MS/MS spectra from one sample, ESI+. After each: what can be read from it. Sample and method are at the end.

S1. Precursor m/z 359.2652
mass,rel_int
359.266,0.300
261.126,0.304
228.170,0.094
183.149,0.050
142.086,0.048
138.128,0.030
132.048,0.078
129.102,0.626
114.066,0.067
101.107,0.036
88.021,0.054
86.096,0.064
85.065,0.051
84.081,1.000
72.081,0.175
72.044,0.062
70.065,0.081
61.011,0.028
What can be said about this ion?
Ion C17H35N4O4+, likely [M+H]+ of C17H34N4O4; structure open. Observed at 179 s.
Peaks: 359.266 = C17H35N4O4+ precursor; 228.170 = C11H22N3O2+; 183.149 = C10H19N2O+; 142.086 = C7H12NO2+; 129.102 = C6H13N2O+; 114.066 = C4H8N3O+; 86.096 = C5H12N+; 85.065 = C5H9O+; 84.081 = C5H10N+; 72.081 = C4H10N+; 72.044 = C3H6NO+; 70.065 = C4H8N+
Ranked candidates for C17H34N4O4 [M+H]+: Lys-Val-Leu, CC(C)CC(NC(=O)C(NC(=O)C(N)CCCCN)C(C)C)C(=O)O 8%; Lys-Val-Ile, CCC(C)C(NC(=O)C(NC(=O)C(N)CCCCN)C(C)C)C(=O)O 5%; none of these 87%

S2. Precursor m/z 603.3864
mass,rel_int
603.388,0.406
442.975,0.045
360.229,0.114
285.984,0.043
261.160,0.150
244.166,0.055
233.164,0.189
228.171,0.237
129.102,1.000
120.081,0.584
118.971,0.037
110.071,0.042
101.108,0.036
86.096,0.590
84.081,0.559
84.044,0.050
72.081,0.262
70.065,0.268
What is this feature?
Ion C31H51N6O6+, likely [M+H]+ of C31H50N6O6; structure open. Observed at 230 s.
Peaks: 603.388 = C31H51N6O6+ precursor; 360.229 = C20H30N3O3+; 261.160 = C15H21N2O2+; 244.166 = C11H22N3O3+; 233.164 = C14H21N2O+; 228.171 = C11H22N3O2+; 129.102 = C6H13N2O+; 120.081 = C8H10N+; 110.071 = C5H8N3+; 86.096 = C5H12N+; 84.081 = C5H10N+; 84.044 = C4H6NO+; 72.081 = C4H10N+; 70.065 = C4H8N+
Ranked candidates for C31H50N6O6 [M+H]+: CCC(C)C(NC(=O)C(N)Cc1ccccc1)C(=O)NC(C(=O)NC(CCCCN)C(=O)N1CCCC1C(=O)O)C(C)C (in silico) 7%; CCC(C)C(N)C(=O)NC(Cc1ccccc1)C(=O)NC(C(=O)NC(CCCCN)C(=O)N1CCCC1C(=O)O)C(C)C (in silico) 4%; none of these 89%

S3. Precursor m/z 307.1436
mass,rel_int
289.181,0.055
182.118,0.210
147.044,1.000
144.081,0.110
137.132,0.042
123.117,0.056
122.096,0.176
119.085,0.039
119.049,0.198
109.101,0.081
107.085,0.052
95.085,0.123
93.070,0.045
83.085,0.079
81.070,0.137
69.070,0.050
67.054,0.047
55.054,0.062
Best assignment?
Ion C19H19N2O2+, likely [M+H]+ of C19H18N2O2; structure open. Likely class: Indoles and derivatives. Observed at 322 s.
Peaks: 147.044 = C9H7O2+; 144.081 = C10H10N+; 122.096 = C8H12N+; 119.049 = C8H7O+; 109.101 = C8H13+; 107.085 = C8H11+; 95.085 = C7H11+; 93.070 = C7H9+; 83.085 = C6H11+; 81.070 = C6H9+; 69.070 = C5H9+; 67.054 = C5H7+; 55.054 = C4H7+
Ranked candidates for C19H18N2O2 [M+H]+: O=C(C=Cc1ccc(O)cc1)NCCc1c[nH]c2ccccc12 51%; O=C(C=Cc1ccc(O)cc1)NCCc1cc2ccccc2[nH]1 6%; none of these 43%

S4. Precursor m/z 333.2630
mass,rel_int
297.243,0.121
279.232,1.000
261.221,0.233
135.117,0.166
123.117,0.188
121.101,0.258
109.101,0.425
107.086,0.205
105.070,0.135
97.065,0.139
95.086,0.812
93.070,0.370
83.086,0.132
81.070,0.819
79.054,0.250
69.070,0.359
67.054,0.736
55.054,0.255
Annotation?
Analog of FA 18:1;O2; mass difference +18.0106, +H2O. That gives C18H37O5+. Suggests water added: a hydrated form, or a less dehydrated ion of the same compound. Treat the relationship as a lead only. Observed at 333 s.
Peaks: 297.243 = C18H33O3+; 279.232 = C18H31O2+; 261.221 = C18H29O+; 135.117 = C10H15+; 123.117 = C9H15+; 121.101 = C9H13+; 109.101 = C8H13+; 107.086 = C8H11+; 105.070 = C8H9+; 97.065 = C6H9O+; 95.086 = C7H11+; 93.070 = C7H9+; 83.086 = C6H11+; 81.070 = C6H9+; 79.054 = C6H7+; 69.070 = C5H9+; 67.054 = C5H7+; 55.054 = C4H7+

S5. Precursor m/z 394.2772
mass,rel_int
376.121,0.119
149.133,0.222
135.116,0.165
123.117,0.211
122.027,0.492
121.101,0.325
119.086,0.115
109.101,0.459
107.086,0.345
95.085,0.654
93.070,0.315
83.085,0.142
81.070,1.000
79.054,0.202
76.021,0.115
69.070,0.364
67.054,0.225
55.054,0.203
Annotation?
Best ion formula, uncertain: C23H40NO2S+. Observed at 437 s.
Peaks: 149.133 = C11H17+; 135.116 = C10H15+; 123.117 = C9H15+; 122.027 = C3H8NO2S+; 121.101 = C9H13+; 119.086 = C9H11+; 109.101 = C8H13+; 107.086 = C8H11+; 95.085 = C7H11+; 93.070 = C7H9+; 83.085 = C6H11+; 81.070 = C6H9+; 79.054 = C6H7+; 76.021 = C2H6NS+; 69.070 = C5H9+; 67.054 = C5H7+; 55.054 = C4H7+
Ranked candidates for C23H39NO2S [M+H]+: S-geranylgeranyl-cysteine, CC(C)=CCCC(C)=CCCC(C)=CCCC(C)=CCSCC(N)C(=O)O 47%; none of these 53%

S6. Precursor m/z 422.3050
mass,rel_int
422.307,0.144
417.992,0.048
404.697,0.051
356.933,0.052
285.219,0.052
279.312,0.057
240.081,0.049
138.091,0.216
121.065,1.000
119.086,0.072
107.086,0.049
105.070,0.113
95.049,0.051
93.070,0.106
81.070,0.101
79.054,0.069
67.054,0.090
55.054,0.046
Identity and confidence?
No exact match. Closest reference: FA 20:3 amide of tyramine ([M+H]+ 426.3367), shifted by -4.0313 (-H4). That gives C28H39NO2 ([M+H]+). Suggests four fewer hydrogens (two more double bonds or rings). The formula is firmer than the structure. Observed at 480 s.
Peaks: 422.307 = C28H40NO2+ precursor; 138.091 = C8H12NO+; 121.065 = C8H9O+; 119.086 = C9H11+; 107.086 = C8H11+; 105.070 = C8H9+; 93.070 = C7H9+; 81.070 = C6H9+; 79.054 = C6H7+

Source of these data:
Organism or sample type: Mus musculus
MS platform: Q Exactive
Preparation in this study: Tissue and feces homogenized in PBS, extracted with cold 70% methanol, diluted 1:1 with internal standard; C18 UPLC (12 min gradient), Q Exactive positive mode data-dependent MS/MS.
Extract: 70% methanol
Genotype: wild type
Material: feces
Project: BAAT knockout mouse metabolome
Tags: Mouse, bile acid, BAAT
